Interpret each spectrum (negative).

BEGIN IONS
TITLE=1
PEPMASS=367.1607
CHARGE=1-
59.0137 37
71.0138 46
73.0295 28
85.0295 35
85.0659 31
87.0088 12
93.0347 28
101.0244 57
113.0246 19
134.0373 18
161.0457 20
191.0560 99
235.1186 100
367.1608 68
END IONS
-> Assigned ions: 235.1186 C10H19O6-, 191.0560 C7H11O6-, 101.0244 C4H5O3-, 85.0295 C4H5O2-, 71.0138 C3H3O2-, 59.0137 C2H3O2-. Likely formula C15H28O10 ([M-H]-, ion C15H27O10-). Confidence 0.95. Energy setting: 27.5.

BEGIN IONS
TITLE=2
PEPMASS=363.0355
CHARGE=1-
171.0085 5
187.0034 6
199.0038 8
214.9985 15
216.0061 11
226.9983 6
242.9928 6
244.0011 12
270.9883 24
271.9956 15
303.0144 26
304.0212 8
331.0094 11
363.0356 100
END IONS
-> Ion formula C16H11O10-; adduct and structure open. Confidence 1.00. Energy setting: 27.5.

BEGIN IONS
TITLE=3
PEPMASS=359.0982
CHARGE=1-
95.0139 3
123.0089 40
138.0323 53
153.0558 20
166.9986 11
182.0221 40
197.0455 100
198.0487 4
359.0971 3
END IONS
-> Likely formula C15H20O10 ([M-H]-, ion C15H19O10-). Confidence 0.99. Energy setting: 27.5.

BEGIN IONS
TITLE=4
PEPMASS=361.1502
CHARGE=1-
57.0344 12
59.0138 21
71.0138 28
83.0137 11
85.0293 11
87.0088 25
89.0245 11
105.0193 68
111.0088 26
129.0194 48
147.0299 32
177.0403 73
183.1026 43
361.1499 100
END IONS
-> Fragments: 183.1026 C10H15O3-, 177.0403 C6H9O6-, 147.0299 C5H7O5-, 129.0194 C5H5O4-, 105.0193 C3H5O4-, 71.0138 C3H3O2-. Ion formula C16H25O9-; adduct and structure open. Confidence 1.00. Energy setting: 27.5.

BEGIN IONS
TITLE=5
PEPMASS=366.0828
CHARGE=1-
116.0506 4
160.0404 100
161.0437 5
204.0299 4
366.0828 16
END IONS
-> Peaks explained: 204.0299 C10H6NO4-, 160.0404 C9H6NO2-. Likely formula C16H17NO9 ([M-H]-, ion C16H16NO9-). Confidence 1.00. Energy setting: 27.5.
Candidates for C16H17NO9 [M-H]-, with the chance of each: 0.35 Xanthurenate-8-O-glucoside, O=C(O)c1cc(O)c2cccc(OC3OC(CO)C(O)C(O)C3O)c2n1; 0.16 Zeanoside B, O=C(O)c1cc(=O)[nH]c2c(OC3OC(CO)C(O)C(O)C3O)cccc12; 0.03 O=C(O)c1cc(OC2OC(CO)C(O)C(O)C2O)nc2c(O)cccc12 (in silico); 0.46 other

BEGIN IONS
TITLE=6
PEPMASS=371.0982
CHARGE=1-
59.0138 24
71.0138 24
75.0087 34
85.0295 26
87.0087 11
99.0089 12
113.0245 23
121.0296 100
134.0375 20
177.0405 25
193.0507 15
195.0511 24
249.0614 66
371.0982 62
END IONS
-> Peaks explained: 249.0614 C9H13O8-, 121.0296 C7H5O2-, 85.0295 C4H5O2-, 75.0087 C2H3O3-. [M-H]- of 6-(3-benzoyloxy-2-hydroxypropoxy)-3,4,5-trihydroxyoxane-2-carboxylic acid (C16H20O10); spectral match. O=C(OCC(O)COC1OC(C(=O)O)C(O)C(O)C1O)c1ccccc1 Regioisomers cannot be ruled out by MS2. Energy setting: 27.5.

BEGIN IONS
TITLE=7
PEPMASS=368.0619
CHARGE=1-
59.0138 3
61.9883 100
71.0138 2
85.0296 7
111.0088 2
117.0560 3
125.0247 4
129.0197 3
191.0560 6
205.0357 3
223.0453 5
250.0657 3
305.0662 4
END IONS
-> The ion is best explained as C15H14NO10-. Energy setting: 27.5.

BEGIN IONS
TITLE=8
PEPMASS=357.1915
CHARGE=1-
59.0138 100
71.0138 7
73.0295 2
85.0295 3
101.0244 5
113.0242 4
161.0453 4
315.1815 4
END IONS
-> Likely formula C18H30O7 ([M-H]-, ion C18H29O7-). Confidence 0.97. Energy setting: 27.5.

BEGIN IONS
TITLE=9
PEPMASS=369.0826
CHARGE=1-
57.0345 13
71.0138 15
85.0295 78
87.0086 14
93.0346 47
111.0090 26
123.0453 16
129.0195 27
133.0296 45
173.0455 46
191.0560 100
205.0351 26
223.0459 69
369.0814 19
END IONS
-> Fragments: 223.0459 C7H11O8-, 191.0560 C7H11O6-, 93.0346 C6H5O-, 85.0295 C4H5O2-. Likely formula C16H18O10 ([M-H]-, ion C16H17O10-). Confidence 0.99. Energy setting: 27.5.

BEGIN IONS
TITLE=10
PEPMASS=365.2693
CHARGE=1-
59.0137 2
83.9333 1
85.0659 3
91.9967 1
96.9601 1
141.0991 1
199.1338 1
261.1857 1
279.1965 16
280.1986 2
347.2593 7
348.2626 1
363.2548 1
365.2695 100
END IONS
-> Assigned ions: 347.2593 C22H35O3-, 279.1965 C17H27O3-, 85.0659 C5H9O-. Likely formula C22H38O4 ([M-H]-, ion C22H37O4-). Confidence 0.99. Energy setting: 27.5.
Candidates for C22H38O4 [M-H]-, with the chance of each: 0.09 CCCCC(O)c1oc(CCCCCCCCCCC(=O)O)c(C)c1C (in silico); 0.06 CC(C)=CCCC(C)(O)CCC1CCC(=O)C1CCCCCCC(=O)O; 0.85 other

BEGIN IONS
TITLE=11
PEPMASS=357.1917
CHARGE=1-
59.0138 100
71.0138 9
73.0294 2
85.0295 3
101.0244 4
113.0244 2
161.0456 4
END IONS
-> Main product ions: 71.0138 C3H3O2-, 59.0138 C2H3O2-. Likely formula C18H30O7 ([M-H]-, ion C18H29O7-). Confidence 0.97. Energy setting: 27.5.

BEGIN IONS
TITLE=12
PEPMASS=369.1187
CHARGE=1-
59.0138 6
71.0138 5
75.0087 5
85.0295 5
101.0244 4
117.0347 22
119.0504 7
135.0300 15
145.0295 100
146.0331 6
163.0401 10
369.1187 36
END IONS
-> Fragments: 145.0295 C9H5O2-, 117.0347 C8H5O-. Likely formula C17H22O9 ([M-H]-, ion C17H21O9-). Likely class: Cinnamic acids and derivatives. Confidence 0.97. Energy setting: 27.5.

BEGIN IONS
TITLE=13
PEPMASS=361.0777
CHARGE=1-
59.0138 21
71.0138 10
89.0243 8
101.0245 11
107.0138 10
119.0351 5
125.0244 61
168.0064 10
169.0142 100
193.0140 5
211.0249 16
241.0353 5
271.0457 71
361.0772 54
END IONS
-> Likely formula C14H18O11 ([M-H]-, ion C14H17O11-). Confidence 0.99. Energy setting: 27.5.
Candidates for C14H18O11 [M-H]-, with the chance of each: 0.23 7-O-galloyl-sedoheptulose, O=C(OCC(O)C(O)C(O)C(O)C(=O)CO)c1cc(O)c(O)c(O)c1; 0.11 O=C(OCC1OC(O)(CO)C(O)C(O)C1O)c1cc(O)c(O)c(O)c1; 0.66 other

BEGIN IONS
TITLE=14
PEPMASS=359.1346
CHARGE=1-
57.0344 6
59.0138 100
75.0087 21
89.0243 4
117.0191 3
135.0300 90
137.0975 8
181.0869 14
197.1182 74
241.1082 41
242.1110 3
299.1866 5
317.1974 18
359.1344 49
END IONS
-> Likely formula C16H24O9 ([M-H]-, ion C16H23O9-). Confidence 0.85. Energy setting: 27.5.

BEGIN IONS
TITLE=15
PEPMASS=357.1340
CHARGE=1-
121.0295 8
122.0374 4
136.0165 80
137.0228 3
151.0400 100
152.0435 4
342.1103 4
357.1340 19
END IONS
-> Putatively pinoresinol (C20H22O6, [M-H]-): COc1cc(C2OCC3C(c4ccc(O)c(OC)c4)OCC23)ccc1O. (Furanoid lignans). Energy setting: 27.5.

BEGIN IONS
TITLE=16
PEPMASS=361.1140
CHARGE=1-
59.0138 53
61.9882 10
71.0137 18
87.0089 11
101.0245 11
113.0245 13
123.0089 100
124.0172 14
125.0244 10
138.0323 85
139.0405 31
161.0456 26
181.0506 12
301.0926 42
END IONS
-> Ion formula C15H21O10-; adduct and structure open. Likely class: Organooxygen compounds. Confidence 1.00. Energy setting: 27.5.

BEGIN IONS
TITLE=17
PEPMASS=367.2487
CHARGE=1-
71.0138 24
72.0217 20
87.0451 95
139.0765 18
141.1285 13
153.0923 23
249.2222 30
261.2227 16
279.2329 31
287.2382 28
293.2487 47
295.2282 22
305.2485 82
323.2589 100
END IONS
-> Peaks explained: 323.2589 C20H35O3-, 87.0451 C4H7O2-. Likely formula C21H36O5 ([M-H]-, ion C21H35O5-). Confidence 0.97. Energy setting: 27.5.

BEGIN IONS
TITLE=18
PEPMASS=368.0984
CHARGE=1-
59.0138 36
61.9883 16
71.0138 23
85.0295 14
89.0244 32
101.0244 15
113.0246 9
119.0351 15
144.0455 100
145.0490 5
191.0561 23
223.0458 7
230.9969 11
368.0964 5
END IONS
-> Ion formula C16H18NO9-; adduct and structure open. Confidence 1.00. Energy setting: 27.5.

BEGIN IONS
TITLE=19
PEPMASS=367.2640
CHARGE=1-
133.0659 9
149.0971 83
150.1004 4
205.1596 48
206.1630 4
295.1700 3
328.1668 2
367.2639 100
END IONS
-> Likely formula C25H36O2 ([M-H]-, ion C25H35O2-). Likely class: Benzene and substituted derivatives. Confidence 1.00. Energy setting: 27.5.
Candidates for C25H36O2 [M-H]-, with the chance of each: 0.18 CC(C)(C)CC(C)(C)c1ccc(O)c(Cc2cc(C(C)(C)C)ccc2O)c1 (in silico); 0.04 CC(C)(C)c1cc(Cc2cccc(C(C)(C)C)c2O)c(O)c(C(C)(C)C)c1; 0.03 CC(C)(C)c1ccc(O)c(Cc2cc(C(C)(C)C)cc(C(C)(C)C)c2O)c1 (in silico); 0.75 other

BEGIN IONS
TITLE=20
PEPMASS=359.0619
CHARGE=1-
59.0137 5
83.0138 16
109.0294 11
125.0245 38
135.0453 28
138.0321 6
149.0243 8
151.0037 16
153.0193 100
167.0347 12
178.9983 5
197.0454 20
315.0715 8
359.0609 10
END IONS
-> Likely formula C14H16O11 ([M-H]-, ion C14H15O11-). Likely class: Organooxygen compounds. Confidence 0.98. Energy setting: 27.5.
Candidates for C14H16O11 [M-H]-, with the chance of each: 0.09 O=C(O)C(=O)c1c(O)cc(OC2OC(CO)C(O)C(O)C2O)cc1O (in silico); 0.04 O=C(O)C(=O)c1c(O)cc(O)cc1OC1OC(CO)C(O)C(O)C1O (in silico); 0.87 other

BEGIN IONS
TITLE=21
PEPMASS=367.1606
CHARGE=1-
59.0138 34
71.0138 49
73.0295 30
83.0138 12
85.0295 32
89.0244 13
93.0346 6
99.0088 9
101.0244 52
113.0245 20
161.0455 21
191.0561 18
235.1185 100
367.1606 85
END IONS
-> Likely formula C15H28O10 ([M-H]-, ion C15H27O10-). Confidence 0.99. Energy setting: 27.5.

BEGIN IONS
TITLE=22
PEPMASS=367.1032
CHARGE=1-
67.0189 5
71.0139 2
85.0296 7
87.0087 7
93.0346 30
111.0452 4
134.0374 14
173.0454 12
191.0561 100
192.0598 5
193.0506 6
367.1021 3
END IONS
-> [M-H]- of 3-O-Feruloylquinic acid (C17H20O9); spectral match. COc1cc(C=CC(=O)OC2CC(O)(C(=O)O)CC(O)C2O)ccc1O. Compound class: Organic oxygen compounds > Organooxygen compounds. Energy setting: 27.5.

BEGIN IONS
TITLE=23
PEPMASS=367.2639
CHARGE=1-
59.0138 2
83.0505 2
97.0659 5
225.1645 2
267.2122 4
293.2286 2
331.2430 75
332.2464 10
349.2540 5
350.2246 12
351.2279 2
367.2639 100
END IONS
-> Main product ions: 349.2540 C25H33O-, 331.2430 C25H31-, 267.2122 C20H27-, 97.0659 C6H9O-. Likely formula C25H36O2 ([M-H]-, ion C25H35O2-). Confidence 0.86. Energy setting: 27.5.
Candidates for C25H36O2 [M-H]-, with the chance of each: 0.09 C=C1C(=CC=C2CCCC3(C)C(C4(CC)CC4)=CCCC23)CC(O)CC1O; 0.05 CC#CCC(C)C1=CCC2C3C(O)C=C4CC(O)CCC4(C)C3CCC12C; 0.04 Variecolin, C=C(C)C1CCC2(C)CCC3(C)CC4C(C)CC(=O)C4C(C=O)=CCC3C12; 0.82 other

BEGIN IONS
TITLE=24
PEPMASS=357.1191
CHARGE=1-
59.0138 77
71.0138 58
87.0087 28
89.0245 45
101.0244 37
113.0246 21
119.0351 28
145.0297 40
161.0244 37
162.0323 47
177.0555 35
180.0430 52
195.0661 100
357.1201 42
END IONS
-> Likely formula C16H22O9 ([M-H]-, ion C16H21O9-). Confidence 1.00. Energy setting: 27.5.

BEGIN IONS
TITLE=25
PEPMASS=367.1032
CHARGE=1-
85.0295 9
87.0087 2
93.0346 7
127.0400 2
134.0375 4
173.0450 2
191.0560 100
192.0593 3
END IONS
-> Putatively 3-O-Feruloylquinic acid (C17H20O9, [M-H]-): COc1cc(C=CC(=O)OC2CC(O)(C(=O)O)CC(O)C2O)ccc1O. Belongs to Organooxygen compounds. Energy setting: 27.5.

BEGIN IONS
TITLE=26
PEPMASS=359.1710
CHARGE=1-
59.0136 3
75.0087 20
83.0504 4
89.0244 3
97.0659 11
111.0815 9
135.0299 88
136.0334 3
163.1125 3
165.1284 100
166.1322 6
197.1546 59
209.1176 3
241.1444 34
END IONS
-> Best ion formula, uncertain: C17H27O8-. Confidence 0.80. Energy setting: 27.5.

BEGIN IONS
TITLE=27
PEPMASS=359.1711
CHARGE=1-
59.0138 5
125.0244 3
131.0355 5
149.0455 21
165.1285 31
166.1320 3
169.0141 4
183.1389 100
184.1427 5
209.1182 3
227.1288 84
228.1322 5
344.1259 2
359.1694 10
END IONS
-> Peaks explained: 227.1288 C12H19O4-, 183.1389 C11H19O2-, 165.1285 C11H17O-, 149.0455 C5H9O5-, 131.0355 C5H7O4-, 59.0138 C2H3O2-. Likely formula C17H28O8 ([M-H]-, ion C17H27O8-). Confidence 0.88. Energy setting: 27.5.

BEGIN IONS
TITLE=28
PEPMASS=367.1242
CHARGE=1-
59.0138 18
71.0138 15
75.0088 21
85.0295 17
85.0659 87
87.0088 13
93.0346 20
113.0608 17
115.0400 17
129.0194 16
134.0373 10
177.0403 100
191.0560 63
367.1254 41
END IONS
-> Assigned ions: 191.0560 C7H11O6-, 177.0403 C6H9O6-, 85.0659 C5H9O-. Likely formula C14H24O11 ([M-H]-, ion C14H23O11-). Confidence 0.98. Energy setting: 27.5.

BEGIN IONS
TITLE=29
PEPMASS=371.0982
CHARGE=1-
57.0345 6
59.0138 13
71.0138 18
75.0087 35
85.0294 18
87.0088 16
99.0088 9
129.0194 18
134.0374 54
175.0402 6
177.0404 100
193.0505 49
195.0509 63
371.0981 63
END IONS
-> Main product ions: 195.0509 C6H11O7-, 193.0505 C10H9O4-, 177.0404 C6H9O6-. Ion formula C16H19O10-; adduct and structure open. Confidence 1.00. Energy setting: 27.5.

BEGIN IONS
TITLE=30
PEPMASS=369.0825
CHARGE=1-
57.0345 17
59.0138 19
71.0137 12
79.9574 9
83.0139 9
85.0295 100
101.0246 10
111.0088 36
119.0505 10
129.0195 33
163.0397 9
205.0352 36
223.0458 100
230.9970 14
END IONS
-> Main product ions: 223.0458 C7H11O8-, 85.0295 C4H5O2-. Likely formula C16H18O10 ([M-H]-, ion C16H17O10-). Confidence 0.98. Energy setting: 27.5.
Candidates for C16H18O10 [M-H]-, with the chance of each: 0.09 COC(C(O)C(=O)O)C(O)C(OC(=O)C=Cc1ccc(O)cc1)C(=O)O (in silico); 0.04 COC(C(OC(=O)C=Cc1ccc(O)cc1)C(=O)O)C(O)C(O)C(=O)O (in silico); 0.87 other

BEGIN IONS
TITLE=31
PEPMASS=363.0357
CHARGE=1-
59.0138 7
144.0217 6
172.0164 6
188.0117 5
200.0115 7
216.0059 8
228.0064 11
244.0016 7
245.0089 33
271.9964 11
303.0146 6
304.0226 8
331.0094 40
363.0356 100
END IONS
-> Ion formula C16H11O10-; adduct and structure open. Confidence 1.00. Energy setting: 27.5.

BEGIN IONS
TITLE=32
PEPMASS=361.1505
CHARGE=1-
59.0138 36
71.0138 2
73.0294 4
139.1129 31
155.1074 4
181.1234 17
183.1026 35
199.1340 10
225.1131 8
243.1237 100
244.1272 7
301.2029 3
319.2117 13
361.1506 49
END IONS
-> Peaks explained: 243.1237 C12H19O5-, 183.1026 C10H15O3-, 59.0138 C2H3O2-. Ion formula C16H25O9-; adduct and structure open. Confidence 0.99. Energy setting: 27.5.

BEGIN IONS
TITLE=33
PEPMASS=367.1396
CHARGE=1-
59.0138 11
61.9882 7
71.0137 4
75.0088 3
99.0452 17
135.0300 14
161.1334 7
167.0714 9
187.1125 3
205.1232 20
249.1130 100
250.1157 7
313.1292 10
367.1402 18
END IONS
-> Assigned ions: 249.1130 C14H17O4-, 205.1232 C13H17O2-, 135.0300 C4H7O5-, 99.0452 C5H7O2-. Likely formula C18H24O8 ([M-H]-, ion C18H23O8-). Confidence 0.77. Energy setting: 27.5.

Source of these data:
Organism listed for the study: Rosa multiflora
Mass spectrometer: Q Exactive
Study: Reference metabolome of Rosa multiflora, several tissues, redundant spectra removed
